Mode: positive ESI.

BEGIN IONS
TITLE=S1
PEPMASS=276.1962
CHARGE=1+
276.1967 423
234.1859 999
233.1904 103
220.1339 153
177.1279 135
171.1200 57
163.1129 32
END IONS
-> The ion is C17H26NO2+. Retention time: 27.0 min.

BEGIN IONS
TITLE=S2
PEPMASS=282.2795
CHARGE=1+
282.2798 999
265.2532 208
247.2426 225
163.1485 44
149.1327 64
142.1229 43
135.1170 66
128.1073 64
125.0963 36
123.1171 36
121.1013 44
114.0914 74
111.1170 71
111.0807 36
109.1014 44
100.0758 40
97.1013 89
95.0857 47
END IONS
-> Neutral losses: H3N (ammonia) to 265.2532. C18H35NO, seen as [M+H]+: FA 18:1 amide. Double-bond position and branching are not determined. Retention time: 27.0 min.

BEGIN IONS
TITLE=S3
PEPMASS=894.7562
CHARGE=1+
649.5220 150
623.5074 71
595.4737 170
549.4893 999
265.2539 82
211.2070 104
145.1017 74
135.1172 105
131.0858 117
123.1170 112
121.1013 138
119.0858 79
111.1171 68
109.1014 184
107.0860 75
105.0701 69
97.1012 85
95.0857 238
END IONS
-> triacylglycerol; TG 54:7; C57H96O6; [M+NH4]+. Retention time: 27.0 min.

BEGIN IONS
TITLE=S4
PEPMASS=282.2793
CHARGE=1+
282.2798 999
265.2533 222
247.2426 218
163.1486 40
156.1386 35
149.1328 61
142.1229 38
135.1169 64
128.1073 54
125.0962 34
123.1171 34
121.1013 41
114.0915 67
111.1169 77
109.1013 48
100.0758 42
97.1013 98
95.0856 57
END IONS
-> C18H35NO, seen as [M+H]+: FA 18:1 amide. Retention time: 27.2 min.

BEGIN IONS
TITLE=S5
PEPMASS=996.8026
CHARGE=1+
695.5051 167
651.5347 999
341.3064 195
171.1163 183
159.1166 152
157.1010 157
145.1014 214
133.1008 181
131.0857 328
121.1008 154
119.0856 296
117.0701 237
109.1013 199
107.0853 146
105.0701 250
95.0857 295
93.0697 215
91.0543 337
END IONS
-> triacylglycerol; TG 62:12; C65H102O6; [M+NH4]+. Only the total of carbons and double bonds is known. Retention time: 27.3 min.

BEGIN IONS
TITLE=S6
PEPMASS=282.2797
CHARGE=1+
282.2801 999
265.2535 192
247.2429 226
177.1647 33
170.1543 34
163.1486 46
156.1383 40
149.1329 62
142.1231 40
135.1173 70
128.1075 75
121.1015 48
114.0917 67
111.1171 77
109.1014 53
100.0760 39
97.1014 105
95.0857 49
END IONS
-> Losses: H3N (ammonia) to 265.2535. FA 18:1 amide, C18H35NO, [M+H]+ (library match). Double-bond position and branching are not determined. Retention time: 27.4 min.

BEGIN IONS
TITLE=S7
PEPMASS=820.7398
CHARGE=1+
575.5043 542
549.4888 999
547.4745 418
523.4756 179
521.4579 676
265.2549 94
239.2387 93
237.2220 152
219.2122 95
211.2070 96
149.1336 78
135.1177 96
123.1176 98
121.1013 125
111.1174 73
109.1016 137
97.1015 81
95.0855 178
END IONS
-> Level 3: TG 48:2 | C51H94O6 | [M+NH4]+. Retention time: 27.4 min.

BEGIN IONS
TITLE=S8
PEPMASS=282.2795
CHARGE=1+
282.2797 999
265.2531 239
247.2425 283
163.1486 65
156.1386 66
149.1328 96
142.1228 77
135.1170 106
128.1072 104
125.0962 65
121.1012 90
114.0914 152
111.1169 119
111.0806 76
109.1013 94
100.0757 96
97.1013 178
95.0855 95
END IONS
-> [M+H]+ of FA 18:1 amide, C18H35NO; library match, given at the level the spectrum supports. Retention time: 27.6 min.

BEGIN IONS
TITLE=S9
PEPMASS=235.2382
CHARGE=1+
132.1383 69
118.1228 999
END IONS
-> Fragment formulas: 132.1383 C7H18NO+, 118.1228 C6H16NO+. The ion is C12H31N2O2+. Retention time: 27.6 min.

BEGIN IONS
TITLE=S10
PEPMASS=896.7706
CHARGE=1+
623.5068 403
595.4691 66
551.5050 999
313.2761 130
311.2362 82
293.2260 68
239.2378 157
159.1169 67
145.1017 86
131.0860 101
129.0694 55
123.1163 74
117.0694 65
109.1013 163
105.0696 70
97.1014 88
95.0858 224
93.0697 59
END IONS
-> triacylglycerol; TG 54:6; C57H98O6; [M+NH4]+. Sum composition; the individual chains are not resolved. Retention time: 27.7 min.

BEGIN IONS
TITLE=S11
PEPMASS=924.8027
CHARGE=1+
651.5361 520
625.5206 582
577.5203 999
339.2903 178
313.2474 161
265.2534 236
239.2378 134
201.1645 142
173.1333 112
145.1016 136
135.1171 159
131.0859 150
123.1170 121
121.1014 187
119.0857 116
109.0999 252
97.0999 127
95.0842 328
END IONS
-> Fragments: 651.5361 C43H71O4+, 625.5206 C41H69O4+, 577.5203 C37H69O4+, 339.2903 C21H39O3+, 265.2534 C18H33O+, 121.1014 C9H13+. Level 3: TG 56:6 | C59H102O6 | [M+NH4]+. Retention time: 27.7 min.

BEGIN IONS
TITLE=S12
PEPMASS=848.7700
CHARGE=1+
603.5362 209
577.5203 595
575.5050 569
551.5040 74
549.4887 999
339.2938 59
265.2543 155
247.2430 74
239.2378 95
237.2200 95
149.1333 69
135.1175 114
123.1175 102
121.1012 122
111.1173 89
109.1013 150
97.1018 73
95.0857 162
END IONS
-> Lipid: TG 50:2 (C53H98O6, [M+NH4]+). Retention time: 27.9 min.

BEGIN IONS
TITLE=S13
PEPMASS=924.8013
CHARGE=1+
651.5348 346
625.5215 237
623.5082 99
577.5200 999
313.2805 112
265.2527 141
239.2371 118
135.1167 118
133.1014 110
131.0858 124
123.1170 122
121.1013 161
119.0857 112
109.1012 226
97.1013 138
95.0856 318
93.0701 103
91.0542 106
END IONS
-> Lipid: TG 56:6 (C59H102O6, [M+NH4]+). Retention time: 27.9 min.

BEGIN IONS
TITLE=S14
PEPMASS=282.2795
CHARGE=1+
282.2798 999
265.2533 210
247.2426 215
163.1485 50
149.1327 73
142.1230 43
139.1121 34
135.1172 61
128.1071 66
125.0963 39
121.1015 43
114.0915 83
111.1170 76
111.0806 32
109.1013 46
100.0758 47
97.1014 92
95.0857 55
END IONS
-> The precursor loses H3N (ammonia) to 265.2533. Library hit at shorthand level: FA 18:1 amide | C18H35NO | [M+H]+. Retention time: 28.1 min.

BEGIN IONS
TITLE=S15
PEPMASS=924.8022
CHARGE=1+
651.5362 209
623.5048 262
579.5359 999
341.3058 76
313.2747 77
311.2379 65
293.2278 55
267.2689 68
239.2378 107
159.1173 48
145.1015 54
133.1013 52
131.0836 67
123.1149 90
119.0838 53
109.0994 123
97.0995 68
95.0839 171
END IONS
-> triacylglycerol; TG 56:6; C59H102O6; [M+NH4]+. Retention time: 28.1 min.

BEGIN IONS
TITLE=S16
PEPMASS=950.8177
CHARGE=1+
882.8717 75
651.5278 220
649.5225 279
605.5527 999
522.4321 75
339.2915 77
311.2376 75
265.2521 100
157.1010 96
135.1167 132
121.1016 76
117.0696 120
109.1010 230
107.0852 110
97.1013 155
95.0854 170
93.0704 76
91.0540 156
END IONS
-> Ion C61H108NO6+, likely [M+NH4]+ of C61H104O6; structure open. Likely class: Glycerolipids. Retention time: 28.1 min.

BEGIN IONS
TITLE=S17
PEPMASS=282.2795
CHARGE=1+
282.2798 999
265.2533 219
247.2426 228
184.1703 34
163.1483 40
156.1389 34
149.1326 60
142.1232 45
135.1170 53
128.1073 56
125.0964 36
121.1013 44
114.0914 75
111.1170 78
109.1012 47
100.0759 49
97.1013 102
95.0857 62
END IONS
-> Main product ions: 265.2533 C18H33O+, 247.2426 C18H31+, 114.0914 C6H12NO+, 111.1170 C8H15+, 97.1013 C7H13+, 95.0857 C7H11+. FA 18:1 amide, C18H35NO, [M+H]+ (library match). Retention time: 28.2 min.

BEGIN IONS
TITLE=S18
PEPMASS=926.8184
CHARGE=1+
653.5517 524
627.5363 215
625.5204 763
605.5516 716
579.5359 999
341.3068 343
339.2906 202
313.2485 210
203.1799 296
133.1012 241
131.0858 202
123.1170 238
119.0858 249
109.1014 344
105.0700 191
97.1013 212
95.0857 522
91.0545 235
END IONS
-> triacylglycerol; TG 56:5; C59H104O6; [M+NH4]+. Retention time: 28.3 min.

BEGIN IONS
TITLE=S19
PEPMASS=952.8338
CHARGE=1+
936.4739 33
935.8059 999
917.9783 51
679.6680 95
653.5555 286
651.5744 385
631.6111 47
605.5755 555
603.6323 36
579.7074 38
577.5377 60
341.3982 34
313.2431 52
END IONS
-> Peaks explained: 935.8059 C61H107O6+, 651.5744 C44H75O3+. The ion is C61H110NO6+. Likely class: Glycerolipids. Retention time: 28.3 min.

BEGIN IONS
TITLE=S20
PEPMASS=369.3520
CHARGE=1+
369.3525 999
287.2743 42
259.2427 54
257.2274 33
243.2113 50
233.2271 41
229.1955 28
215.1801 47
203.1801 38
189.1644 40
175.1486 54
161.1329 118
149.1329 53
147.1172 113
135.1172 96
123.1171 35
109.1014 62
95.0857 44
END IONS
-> Peaks explained: 161.1329 C12H17+, 147.1172 C11H15+, 135.1172 C10H15+, 109.1014 C8H13+. The ion is C27H45+. Retention time: 28.4 min.

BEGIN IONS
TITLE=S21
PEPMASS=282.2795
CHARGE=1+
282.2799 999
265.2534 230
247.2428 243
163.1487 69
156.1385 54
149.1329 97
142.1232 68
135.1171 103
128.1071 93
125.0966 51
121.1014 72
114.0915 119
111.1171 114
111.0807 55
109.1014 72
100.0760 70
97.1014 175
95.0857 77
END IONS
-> Peaks explained: 265.2534 C18H33O+, 247.2428 C18H31+, 97.1014 C7H13+. FA 18:1 amide, C18H35NO, [M+H]+ (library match). Retention time: 28.4 min.

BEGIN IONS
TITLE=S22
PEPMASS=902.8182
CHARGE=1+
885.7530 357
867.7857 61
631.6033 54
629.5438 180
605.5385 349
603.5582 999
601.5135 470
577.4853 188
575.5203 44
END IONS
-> The ion is C57H108NO6+. Retention time: 28.5 min.

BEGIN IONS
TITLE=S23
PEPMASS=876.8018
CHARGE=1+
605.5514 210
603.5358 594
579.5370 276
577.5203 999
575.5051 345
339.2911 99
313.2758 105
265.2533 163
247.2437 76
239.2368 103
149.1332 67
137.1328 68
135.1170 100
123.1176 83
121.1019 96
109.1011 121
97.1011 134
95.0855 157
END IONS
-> [M+NH4]+ of TG 52:2, C55H102O6 (rule-based lipid annotation). Retention time: 28.5 min.

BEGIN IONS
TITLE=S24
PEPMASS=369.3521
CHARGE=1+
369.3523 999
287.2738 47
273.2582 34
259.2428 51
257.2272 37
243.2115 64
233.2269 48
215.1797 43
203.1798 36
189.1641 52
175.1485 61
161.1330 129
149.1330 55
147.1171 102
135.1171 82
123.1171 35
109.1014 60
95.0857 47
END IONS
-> The ion is C27H45+. Retention time: 28.5 min.

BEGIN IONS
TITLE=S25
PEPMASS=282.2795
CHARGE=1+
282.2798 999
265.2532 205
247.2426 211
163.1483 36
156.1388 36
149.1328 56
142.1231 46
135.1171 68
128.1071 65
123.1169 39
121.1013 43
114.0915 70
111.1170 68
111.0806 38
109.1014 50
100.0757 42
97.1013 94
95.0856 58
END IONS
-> C18H35NO, seen as [M+H]+: FA 18:1 amide. Retention time: 28.6 min.

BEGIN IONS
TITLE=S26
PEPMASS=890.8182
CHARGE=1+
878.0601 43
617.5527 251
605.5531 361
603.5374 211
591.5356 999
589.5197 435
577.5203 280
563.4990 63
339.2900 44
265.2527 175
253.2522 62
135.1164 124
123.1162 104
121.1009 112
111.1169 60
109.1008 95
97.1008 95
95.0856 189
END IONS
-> Level 3: TG 53:2 | C56H104O6 | [M+NH4]+. Retention time: 28.6 min.

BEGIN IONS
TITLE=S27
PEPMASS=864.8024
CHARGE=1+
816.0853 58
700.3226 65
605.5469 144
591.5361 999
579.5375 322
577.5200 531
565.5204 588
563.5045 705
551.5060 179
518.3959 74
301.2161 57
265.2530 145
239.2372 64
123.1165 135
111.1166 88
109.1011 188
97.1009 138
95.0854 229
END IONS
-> Assigned ions: 591.5361 C38H71O4+, 563.5045 C36H67O4+. triacylglycerol; TG 51:1; C54H102O6; [M+NH4]+. Sum composition; the individual chains are not resolved. Retention time: 28.6 min.

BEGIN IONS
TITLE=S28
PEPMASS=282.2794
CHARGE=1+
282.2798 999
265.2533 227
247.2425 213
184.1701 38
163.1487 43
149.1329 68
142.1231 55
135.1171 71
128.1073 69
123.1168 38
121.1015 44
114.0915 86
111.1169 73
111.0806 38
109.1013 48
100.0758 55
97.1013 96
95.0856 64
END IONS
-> Main product ions: 265.2533 C18H33O+, 247.2425 C18H31+, 114.0915 C6H12NO+, 97.1013 C7H13+. C18H35NO, seen as [M+H]+: FA 18:1 amide. Double-bond position and branching are not determined. Retention time: 28.8 min.

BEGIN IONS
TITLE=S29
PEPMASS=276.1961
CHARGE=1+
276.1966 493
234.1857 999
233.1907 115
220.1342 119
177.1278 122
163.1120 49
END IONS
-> Peaks explained: 234.1857 C15H24NO+, 233.1907 C16H25O+, 220.1342 C13H18NO2+, 177.1278 C12H17O+. The ion is C17H26NO2+. Retention time: 28.8 min.

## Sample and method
Organism: Homo sapiens
Instrument: LTQ Orbitrap Velos
Preparation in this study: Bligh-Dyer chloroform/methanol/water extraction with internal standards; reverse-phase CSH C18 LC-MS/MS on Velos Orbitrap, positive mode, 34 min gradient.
Run details: strain: HEK293T-ACE2; treatment: mock infection; material: cells
Data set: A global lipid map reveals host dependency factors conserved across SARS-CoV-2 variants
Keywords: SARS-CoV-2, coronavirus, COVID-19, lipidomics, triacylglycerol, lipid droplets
